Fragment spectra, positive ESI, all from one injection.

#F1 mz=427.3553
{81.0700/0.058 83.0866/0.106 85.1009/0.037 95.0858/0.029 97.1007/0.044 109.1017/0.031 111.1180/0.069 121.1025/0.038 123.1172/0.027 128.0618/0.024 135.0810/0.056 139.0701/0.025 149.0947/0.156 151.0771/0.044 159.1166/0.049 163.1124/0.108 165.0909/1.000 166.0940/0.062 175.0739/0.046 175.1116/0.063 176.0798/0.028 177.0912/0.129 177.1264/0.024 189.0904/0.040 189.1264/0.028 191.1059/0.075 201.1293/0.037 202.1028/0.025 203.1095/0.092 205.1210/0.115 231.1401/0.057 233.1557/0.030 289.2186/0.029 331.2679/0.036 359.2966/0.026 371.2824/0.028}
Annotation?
Composition C29H47O2+; not identified further. RT 354 s.
Annotated peaks: 191.1059 C12H15O2+; 177.0912 C11H13O2+; 175.1116 C12H15O+; 165.0909 C10H13O2+; 163.1124 C11H15O+; 159.1166 C12H15+; 135.0810 C9H11O+; 97.1007 C7H13+; 81.0700 C6H9+
Ranked candidates for C29H46O2 [M+H]+: CC(C)=CCCC(C)=CCCC(C)CCCC1(C)CCc2c(C)c(O)c(C)c(C)c2O1 (28%); not listed (72%)

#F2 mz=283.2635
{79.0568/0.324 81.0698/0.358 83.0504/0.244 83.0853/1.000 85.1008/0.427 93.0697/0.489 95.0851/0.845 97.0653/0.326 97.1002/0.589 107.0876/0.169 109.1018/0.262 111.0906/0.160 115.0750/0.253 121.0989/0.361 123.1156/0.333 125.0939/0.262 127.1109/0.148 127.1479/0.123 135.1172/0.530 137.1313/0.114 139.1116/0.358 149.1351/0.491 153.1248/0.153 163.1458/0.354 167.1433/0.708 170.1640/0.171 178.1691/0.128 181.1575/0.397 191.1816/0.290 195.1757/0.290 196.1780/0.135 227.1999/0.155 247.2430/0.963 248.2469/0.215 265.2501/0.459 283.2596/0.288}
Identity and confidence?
Composition C18H35O2+; not identified further. RT 401 s.
Annotated peaks: 247.2430 C18H31+ (2 H2O lost); 227.1999 C14H27O2+ (C4H8 lost); 167.1433 C11H19O+; 139.1116 C9H15O+; 135.1172 C10H15+; 127.1479 C9H19+; 127.1109 C8H15O+; 115.0750 C6H11O2+; 109.1018 C8H13+; 97.0653 C6H9O+; 95.0851 C7H11+; 93.0697 C7H9+; 85.1008 C6H13+; 83.0853 C6H11+; 81.0698 C6H9+

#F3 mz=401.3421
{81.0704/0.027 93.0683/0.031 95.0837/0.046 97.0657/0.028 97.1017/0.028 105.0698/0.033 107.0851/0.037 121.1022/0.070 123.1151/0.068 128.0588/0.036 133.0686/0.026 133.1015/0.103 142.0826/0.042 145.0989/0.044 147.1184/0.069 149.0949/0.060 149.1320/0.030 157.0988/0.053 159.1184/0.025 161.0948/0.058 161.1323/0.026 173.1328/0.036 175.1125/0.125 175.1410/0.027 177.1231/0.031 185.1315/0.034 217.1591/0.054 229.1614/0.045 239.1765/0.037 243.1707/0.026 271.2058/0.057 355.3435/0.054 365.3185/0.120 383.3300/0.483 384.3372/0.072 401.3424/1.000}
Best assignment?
Composition C27H45O2+; not identified further. RT 413 s.
Annotated peaks: 401.3424 C27H45O2+ precursor; 384.3372 C27H44O+•; 383.3300 C27H43O+ (H2O lost); 271.2058 C19H27O+; 217.1591 C15H21O+; 175.1125 C12H15O+; 173.1328 C13H17+; 161.1323 C12H17+; 149.1320 C11H17+; 133.1015 C10H13+; 121.1022 C9H13+; 107.0851 C8H11+; 105.0698 C8H9+; 97.1017 C7H13+; 97.0657 C6H9O+; 81.0704 C6H9+
Ranked candidates for C27H44O2 [M+H]+: alfacalcidol, C=C1C(=CC=C2CCCC3(C)C2CCC3C(C)CCCC(C)C)CC(O)CC1O (25%); 7-Oxocholesterol, CC(C)CCCC(C)C1CCC2C3C(=O)C=C4CC(O)CCC4(C)C3CCC12C (10%); 7-Dehydrocholesterol 5,6-oxide, CC(C)CCCC(C)C1CCC2C3=CC4OC45CC(O)CCC5(C)C3CCC21C (8%); not listed (57%)

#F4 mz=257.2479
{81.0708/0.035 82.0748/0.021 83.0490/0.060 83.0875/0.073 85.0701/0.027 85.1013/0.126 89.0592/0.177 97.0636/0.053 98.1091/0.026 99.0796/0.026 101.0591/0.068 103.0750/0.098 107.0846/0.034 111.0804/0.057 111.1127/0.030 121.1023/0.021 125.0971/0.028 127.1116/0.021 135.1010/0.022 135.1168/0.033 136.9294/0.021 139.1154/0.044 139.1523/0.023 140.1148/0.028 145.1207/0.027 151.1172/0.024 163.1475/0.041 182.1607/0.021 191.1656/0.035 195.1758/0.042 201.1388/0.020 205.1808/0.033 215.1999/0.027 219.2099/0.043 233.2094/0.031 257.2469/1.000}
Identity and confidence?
Composition C16H33O2+; not identified further. RT 389 s.
Annotated peaks: 257.2469 C16H33O2+ precursor; 215.1999 C13H27O2+ (C3H6 lost); 135.1168 C10H15+; 127.1116 C8H15O+; 125.0971 C8H13O+; 111.0804 C7H11O+; 107.0846 C8H11+; 103.0750 C5H11O2+; 101.0591 C5H9O2+; 99.0796 C6H11O+; 85.1013 C6H13+; 83.0490 C5H7O+; 81.0708 C6H9+
Ranked candidates for C16H32O2 [M+H]+: Methyl pentadecanoate, CCCCCCCCCCCCCCC(=O)OC (21%); Palmitic acid, CCCCCCCCCCCCCCCC(=O)O (6%); Ethyl myristate, CCCCCCCCCCCCCC(=O)OCC (4%); not listed (69%)

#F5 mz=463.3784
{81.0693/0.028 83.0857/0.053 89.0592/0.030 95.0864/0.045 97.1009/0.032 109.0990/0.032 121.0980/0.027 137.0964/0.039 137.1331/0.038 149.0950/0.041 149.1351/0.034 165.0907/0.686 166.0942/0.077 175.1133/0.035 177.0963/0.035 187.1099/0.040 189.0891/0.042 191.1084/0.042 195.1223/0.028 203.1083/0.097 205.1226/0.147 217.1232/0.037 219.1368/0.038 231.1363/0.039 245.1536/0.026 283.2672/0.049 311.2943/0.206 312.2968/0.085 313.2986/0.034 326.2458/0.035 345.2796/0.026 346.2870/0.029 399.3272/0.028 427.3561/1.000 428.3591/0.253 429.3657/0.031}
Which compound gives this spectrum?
Likely formula C29H50O4 ([M+H]+, ion C29H51O4+). Class: Prenol lipids. RT 355 s.
Annotated peaks: 427.3561 C29H47O2+ (2 H2O lost); 311.2943 C20H39O2+; 205.1226 C13H17O2+; 165.0907 C10H13O2+; 95.0864 C7H11+; 83.0857 C6H11+
Ranked candidates for C29H50O4 [M+H]+: Cc1c(C)c2c(c(C)c1O)CCC(C)(CCCC(C)CCCC(C)(O)CCCC(C)(C)O)O2 (11%); Cc1c(C)c2c(c(C)c1O)CC(OO)C(C)(CCCC(C)CCCC(C)CCCC(C)C)O2 (3%); not listed (86%)

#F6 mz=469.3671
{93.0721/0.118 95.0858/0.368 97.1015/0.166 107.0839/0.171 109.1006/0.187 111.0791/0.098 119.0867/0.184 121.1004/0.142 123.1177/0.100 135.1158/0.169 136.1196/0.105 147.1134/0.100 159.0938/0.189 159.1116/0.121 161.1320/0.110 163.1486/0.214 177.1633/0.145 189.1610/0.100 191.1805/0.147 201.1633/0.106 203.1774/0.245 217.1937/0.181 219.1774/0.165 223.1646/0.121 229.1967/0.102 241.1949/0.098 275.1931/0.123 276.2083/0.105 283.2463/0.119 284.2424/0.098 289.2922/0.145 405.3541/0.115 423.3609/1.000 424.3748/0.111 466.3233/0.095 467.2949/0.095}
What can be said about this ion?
Composition C31H49O3+; not identified further. RT 371 s.
Annotated peaks: 423.3609 C30H47O+ (CH2O2 lost); 276.2083 C18H28O2+•; 241.1949 C18H25+; 201.1633 C15H21+; 191.1805 C14H23+; 177.1633 C13H21+; 163.1486 C12H19+; 161.1320 C12H17+; 123.1177 C9H15+; 121.1004 C9H13+; 109.1006 C8H13+; 97.1015 C7H13+; 95.0858 C7H11+

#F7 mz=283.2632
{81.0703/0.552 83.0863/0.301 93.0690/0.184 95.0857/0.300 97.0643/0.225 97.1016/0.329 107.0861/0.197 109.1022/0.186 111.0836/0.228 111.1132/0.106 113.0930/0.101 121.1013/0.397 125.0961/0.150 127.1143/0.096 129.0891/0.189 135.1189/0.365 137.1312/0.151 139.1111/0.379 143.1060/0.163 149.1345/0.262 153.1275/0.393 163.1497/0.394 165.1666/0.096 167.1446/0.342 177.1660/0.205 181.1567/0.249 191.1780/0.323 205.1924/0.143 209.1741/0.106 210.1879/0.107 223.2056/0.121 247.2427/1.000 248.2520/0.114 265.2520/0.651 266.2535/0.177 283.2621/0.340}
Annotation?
Composition C18H35O2+; not identified further. RT 401 s.
Annotated peaks: 283.2621 C18H35O2+ precursor; 265.2520 C18H33O+ (H2O lost); 247.2427 C18H31+ (2 H2O lost); 223.2056 C15H27O+ (C3H8O lost); 153.1275 C10H17O+; 143.1060 C8H15O2+; 139.1111 C9H15O+; 125.0961 C8H13O+; 121.1013 C9H13+; 109.1022 C8H13+; 107.0861 C8H11+; 97.1016 C7H13+; 97.0643 C6H9O+; 95.0857 C7H11+; 83.0863 C6H11+; 81.0703 C6H9+

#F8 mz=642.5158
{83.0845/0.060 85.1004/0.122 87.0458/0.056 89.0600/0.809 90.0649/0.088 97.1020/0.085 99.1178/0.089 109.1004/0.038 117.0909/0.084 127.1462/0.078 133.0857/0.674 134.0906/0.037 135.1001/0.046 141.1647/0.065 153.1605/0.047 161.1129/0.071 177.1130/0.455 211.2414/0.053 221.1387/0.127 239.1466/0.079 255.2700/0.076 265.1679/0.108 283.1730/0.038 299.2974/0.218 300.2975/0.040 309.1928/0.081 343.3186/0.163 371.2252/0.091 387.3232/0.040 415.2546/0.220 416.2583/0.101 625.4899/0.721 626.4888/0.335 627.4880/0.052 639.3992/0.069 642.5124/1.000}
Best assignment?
Likely formula C33H68O10 ([M+NH4]+, ion C33H72NO10+). RT 333 s.
Annotated peaks: 642.5124 C33H72NO10+ precursor; 625.4899 C33H69O10+ (NH3 lost); 415.2546 C18H39O10+; 309.1928 C17H27NO4+•; 265.1679 C15H23NO3+•; 221.1387 C10H21O5+; 211.2414 C15H31+; 177.1130 C8H17O4+; 141.1647 C10H21+; 133.0857 C6H13O3+; 117.0909 C6H13O2+; 109.1004 C8H13+; 99.1178 C7H15+; 97.1020 C7H13+; 89.0600 C4H9O2+; 85.1004 C6H13+
Ranked candidates for C33H68O10 [M+NH4]+: CCCCCCCCCCCCCCCOCCOCCOCCOCCOCCOCCOCCOCCOCCO (51%); not listed (49%)

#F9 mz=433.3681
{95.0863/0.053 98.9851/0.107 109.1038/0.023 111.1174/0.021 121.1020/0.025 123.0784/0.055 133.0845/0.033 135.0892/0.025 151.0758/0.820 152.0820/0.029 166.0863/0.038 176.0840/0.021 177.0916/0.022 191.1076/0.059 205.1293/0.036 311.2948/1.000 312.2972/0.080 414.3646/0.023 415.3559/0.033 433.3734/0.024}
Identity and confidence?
Tentative composition C28H49O3+. RT 408 s.
Annotated peaks: 311.2948 C20H39O2+; 191.1076 C12H15O2+; 151.0758 C9H11O2+; 95.0863 C7H11+
Ranked candidates for C28H48O3 [M+H]+: 13'-Hydroxy-gamma-tocopherol, Cc1c(O)cc2c(c1C)OC(C)(CCCC(C)CCCC(C)CCCC(C)CO)CC2 (12%); CC1=C(C)C2(O)OC(C)(CCCC(C)CCCC(C)CCCC(C)C)CCC2=CC1=O (6%); beta-Tocopheryl quinone, CC1=CC(=O)C(C)=C(CCC(C)(O)CCCC(C)CCCC(C)CCCC(C)C)C1=O (6%); Cc1cc(O)c(C)c2c1OC(C)(CCCC(C)CCCC(C)CCCC(C)CO)CC2 (in silico) (5%); not listed (71%)

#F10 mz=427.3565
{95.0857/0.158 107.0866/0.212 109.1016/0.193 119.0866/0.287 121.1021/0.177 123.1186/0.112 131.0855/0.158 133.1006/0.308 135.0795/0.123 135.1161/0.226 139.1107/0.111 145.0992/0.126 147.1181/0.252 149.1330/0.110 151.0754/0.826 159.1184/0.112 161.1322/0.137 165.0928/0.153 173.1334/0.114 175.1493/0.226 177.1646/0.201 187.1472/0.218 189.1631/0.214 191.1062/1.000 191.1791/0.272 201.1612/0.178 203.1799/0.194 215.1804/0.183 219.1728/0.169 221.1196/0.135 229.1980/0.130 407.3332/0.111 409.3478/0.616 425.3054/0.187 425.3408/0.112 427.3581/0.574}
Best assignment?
Composition C29H47O2+; not identified further. RT 390 s.
Annotated peaks: 427.3581 C29H47O2+ precursor; 409.3478 C29H45O+ (H2O lost); 215.1804 C16H23+; 203.1799 C15H23+; 191.1791 C14H23+; 191.1062 C12H15O2+; 189.1631 C14H21+; 177.1646 C13H21+; 173.1334 C13H17+; 161.1322 C12H17+; 151.0754 C9H11O2+; 149.1330 C11H17+; 135.1161 C10H15+; 133.1006 C10H13+; 131.0855 C10H11+; 121.1021 C9H13+; 119.0866 C9H11+; 109.1016 C8H13+; 107.0866 C8H11+; 95.0857 C7H11+

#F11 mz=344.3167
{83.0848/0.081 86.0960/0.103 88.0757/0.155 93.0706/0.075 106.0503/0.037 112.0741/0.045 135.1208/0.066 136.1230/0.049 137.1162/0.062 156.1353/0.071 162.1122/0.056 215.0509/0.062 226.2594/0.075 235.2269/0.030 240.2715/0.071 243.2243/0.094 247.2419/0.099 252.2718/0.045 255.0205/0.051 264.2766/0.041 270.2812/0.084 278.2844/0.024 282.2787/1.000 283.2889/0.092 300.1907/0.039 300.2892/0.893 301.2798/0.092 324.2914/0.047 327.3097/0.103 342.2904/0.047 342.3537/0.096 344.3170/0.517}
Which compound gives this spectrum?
Composition C20H42NO3+; not identified further. RT 317 s.
Annotated peaks: 344.3170 C20H42NO3+ precursor; 300.2892 C18H38NO2+ (C2H4O lost); 282.2787 C18H36NO+ (C2H6O2 lost); 247.2419 C18H31+ (C2H11NO3 lost); 162.1122 C7H16NO3+; 93.0706 C7H9+; 88.0757 C4H10NO+; 86.0960 C5H12N+; 83.0848 C6H11+
Ranked candidates for C20H41NO3 [M+H]+: N-[2-(2-hydroxyethoxy)ethyl]hexadecanamide, CCCCCCCCCCCCCCCC(=O)NCCOCCO (14%); not listed (86%)

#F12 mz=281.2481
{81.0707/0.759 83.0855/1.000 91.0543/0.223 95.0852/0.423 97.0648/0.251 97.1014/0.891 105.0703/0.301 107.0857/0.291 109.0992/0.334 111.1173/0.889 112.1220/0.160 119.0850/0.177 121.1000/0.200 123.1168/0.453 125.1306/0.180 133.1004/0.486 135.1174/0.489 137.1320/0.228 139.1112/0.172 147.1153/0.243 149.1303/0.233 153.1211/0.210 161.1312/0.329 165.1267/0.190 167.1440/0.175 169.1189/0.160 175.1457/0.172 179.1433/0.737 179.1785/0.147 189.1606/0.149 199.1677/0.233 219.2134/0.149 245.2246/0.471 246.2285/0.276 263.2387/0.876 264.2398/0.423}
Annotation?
Composition C18H33O2+; not identified further. RT 363 s.
Annotated peaks: 179.1433 C12H19O+; 167.1440 C11H19O+; 165.1267 C11H17O+; 139.1112 C9H15O+; 137.1320 C10H17+; 135.1174 C10H15+; 133.1004 C10H13+; 123.1168 C9H15+; 119.0850 C9H11+; 111.1173 C8H15+; 107.0857 C8H11+; 105.0703 C8H9+; 97.1014 C7H13+; 97.0648 C6H9O+; 95.0852 C7H11+; 91.0543 C7H7+; 83.0855 C6H11+; 81.0707 C6H9+

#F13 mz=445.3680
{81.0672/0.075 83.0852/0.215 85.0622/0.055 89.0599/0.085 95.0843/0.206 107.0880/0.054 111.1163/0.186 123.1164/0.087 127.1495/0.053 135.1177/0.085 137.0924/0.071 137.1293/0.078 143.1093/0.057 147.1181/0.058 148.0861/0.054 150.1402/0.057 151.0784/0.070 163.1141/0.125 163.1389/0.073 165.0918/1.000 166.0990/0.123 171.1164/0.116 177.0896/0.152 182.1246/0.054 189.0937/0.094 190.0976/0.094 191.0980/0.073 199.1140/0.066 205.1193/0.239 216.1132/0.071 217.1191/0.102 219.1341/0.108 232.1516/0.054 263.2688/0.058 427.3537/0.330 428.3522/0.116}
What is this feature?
Composition C29H49O3+; not identified further. RT 372 s.
Annotated peaks: 171.1164 C13H15+; 166.0990 C10H14O2+•; 165.0918 C10H13O2+; 135.1177 C10H15+; 123.1164 C9H15+; 111.1163 C8H15+; 83.0852 C6H11+

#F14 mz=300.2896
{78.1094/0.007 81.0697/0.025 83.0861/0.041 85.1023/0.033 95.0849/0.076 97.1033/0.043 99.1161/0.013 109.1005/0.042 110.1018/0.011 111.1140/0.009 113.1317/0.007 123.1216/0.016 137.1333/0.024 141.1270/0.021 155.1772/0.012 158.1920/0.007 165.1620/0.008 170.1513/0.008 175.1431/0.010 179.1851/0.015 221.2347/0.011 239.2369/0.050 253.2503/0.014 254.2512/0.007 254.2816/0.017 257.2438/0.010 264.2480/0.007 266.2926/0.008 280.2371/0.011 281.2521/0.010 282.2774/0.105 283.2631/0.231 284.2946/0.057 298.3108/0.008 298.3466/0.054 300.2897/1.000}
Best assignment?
Composition C18H38NO2+; not identified further. RT 314 s.
Annotated peaks: 300.2897 C18H38NO2+ precursor; 283.2631 C18H35O2+ (NH3 lost); 239.2369 C16H31O+ (C2H7NO lost); 141.1270 C9H17O+; 137.1333 C10H17+; 109.1005 C8H13+; 99.1161 C7H15+; 95.0849 C7H11+; 83.0861 C6H11+; 81.0697 C6H9+

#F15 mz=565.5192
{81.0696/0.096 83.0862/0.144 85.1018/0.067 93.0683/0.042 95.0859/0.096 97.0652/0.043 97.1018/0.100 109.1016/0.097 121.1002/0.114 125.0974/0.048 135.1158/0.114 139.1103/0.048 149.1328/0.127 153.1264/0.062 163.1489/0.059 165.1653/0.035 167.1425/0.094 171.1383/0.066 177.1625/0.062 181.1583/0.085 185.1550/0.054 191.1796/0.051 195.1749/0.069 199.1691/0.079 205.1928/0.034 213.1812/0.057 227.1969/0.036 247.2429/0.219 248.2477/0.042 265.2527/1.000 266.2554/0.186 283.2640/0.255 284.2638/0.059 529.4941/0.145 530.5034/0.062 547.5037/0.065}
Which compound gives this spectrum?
Composition C36H69O4+; not identified further. Class: Fatty Acyls. RT 402 s.
Annotated peaks: 283.2640 C18H35O2+; 265.2527 C18H33O+; 247.2429 C18H31+; 199.1691 C12H23O2+; 195.1749 C13H23O+; 191.1796 C14H23+; 181.1583 C12H21O+; 171.1383 C10H19O2+; 167.1425 C11H19O+; 163.1489 C12H19+; 149.1328 C11H17+; 109.1016 C8H13+; 97.1018 C7H13+; 97.0652 C6H9O+; 95.0859 C7H11+; 85.1018 C6H13+; 83.0862 C6H11+; 81.0696 C6H9+

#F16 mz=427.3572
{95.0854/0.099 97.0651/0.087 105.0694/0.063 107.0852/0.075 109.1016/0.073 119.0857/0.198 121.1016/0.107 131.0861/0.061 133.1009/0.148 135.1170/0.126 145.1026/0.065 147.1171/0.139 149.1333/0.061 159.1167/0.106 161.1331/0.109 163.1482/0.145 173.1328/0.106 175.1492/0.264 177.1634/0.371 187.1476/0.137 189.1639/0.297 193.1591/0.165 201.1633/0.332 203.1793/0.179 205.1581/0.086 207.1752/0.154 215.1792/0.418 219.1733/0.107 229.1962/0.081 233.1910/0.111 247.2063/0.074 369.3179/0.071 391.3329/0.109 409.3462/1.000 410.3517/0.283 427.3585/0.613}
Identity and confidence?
Likely formula C29H46O2 ([M+H]+, ion C29H47O2+). RT 376 s.
Annotated peaks: 427.3585 C29H47O2+ precursor; 409.3462 C29H45O+ (H2O lost); 247.2063 C17H27O+; 233.1910 C16H25O+; 229.1962 C17H25+; 215.1792 C16H23+; 207.1752 C14H23O+; 205.1581 C14H21O+; 203.1793 C15H23+; 201.1633 C15H21+; 193.1591 C13H21O+; 189.1639 C14H21+; 187.1476 C14H19+; 177.1634 C13H21+; 175.1492 C13H19+; 173.1328 C13H17+; 163.1482 C12H19+; 161.1331 C12H17+; 159.1167 C12H15+; 149.1333 C11H17+; 147.1171 C11H15+; 135.1170 C10H15+; 133.1009 C10H13+; 131.0861 C10H11+; 121.1016 C9H13+; 119.0857 C9H11+; 109.1016 C8H13+; 107.0852 C8H11+; 105.0694 C8H9+; 97.0651 C6H9O+; 95.0854 C7H11+

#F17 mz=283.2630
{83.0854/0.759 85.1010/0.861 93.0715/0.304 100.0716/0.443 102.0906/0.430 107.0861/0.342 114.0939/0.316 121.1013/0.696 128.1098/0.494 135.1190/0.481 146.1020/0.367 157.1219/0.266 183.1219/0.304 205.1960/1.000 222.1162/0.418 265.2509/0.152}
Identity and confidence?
Composition C18H35O2+; not identified further. Possibly formed in the source. RT 392 s.
Annotated peaks: 205.1960 C15H25+ (C3H10O2 lost); 157.1219 C9H17O2+; 121.1013 C9H13+; 107.0861 C8H11+; 85.1010 C6H13+; 83.0854 C6H11+

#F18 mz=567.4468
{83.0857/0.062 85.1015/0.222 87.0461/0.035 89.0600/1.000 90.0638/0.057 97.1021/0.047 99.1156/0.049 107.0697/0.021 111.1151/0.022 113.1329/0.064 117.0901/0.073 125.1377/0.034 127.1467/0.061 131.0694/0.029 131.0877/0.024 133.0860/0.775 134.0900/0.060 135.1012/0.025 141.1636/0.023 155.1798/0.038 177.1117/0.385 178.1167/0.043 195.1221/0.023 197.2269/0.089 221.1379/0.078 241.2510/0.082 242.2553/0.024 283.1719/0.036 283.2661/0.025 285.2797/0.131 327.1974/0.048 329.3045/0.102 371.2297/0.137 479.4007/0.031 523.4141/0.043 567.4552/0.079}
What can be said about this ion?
Likely formula C30H62O9 ([M+H]+, ion C30H63O9+). RT 316 s.
Annotated peaks: 371.2297 C16H35O9+; 329.3045 C20H41O3+; 285.2797 C18H37O2+; 221.1379 C10H21O5+; 197.2269 C14H29+; 177.1117 C8H17O4+; 133.0860 C6H13O3+; 117.0901 C6H13O2+; 113.1329 C8H17+; 97.1021 C7H13+; 89.0600 C4H9O2+; 85.1015 C6H13+; 83.0857 C6H11+
Ranked candidates for C30H62O9 [M+H]+: CCCCCCCCCCCCCCOCCOCCOCCOCCOCCOCCOCCOCCO (49%); not listed (51%)

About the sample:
Organism or sample type: Homo sapiens
Mass spectrometer: maXis
Preparation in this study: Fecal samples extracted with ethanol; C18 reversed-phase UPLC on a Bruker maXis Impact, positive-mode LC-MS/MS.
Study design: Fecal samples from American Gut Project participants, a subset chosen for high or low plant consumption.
Material: feces
Extract: ethanol
Method: C18 RP-UPLC, Bruker maXis Impact, positive mode
Study: AGP high/low plant consumption subset
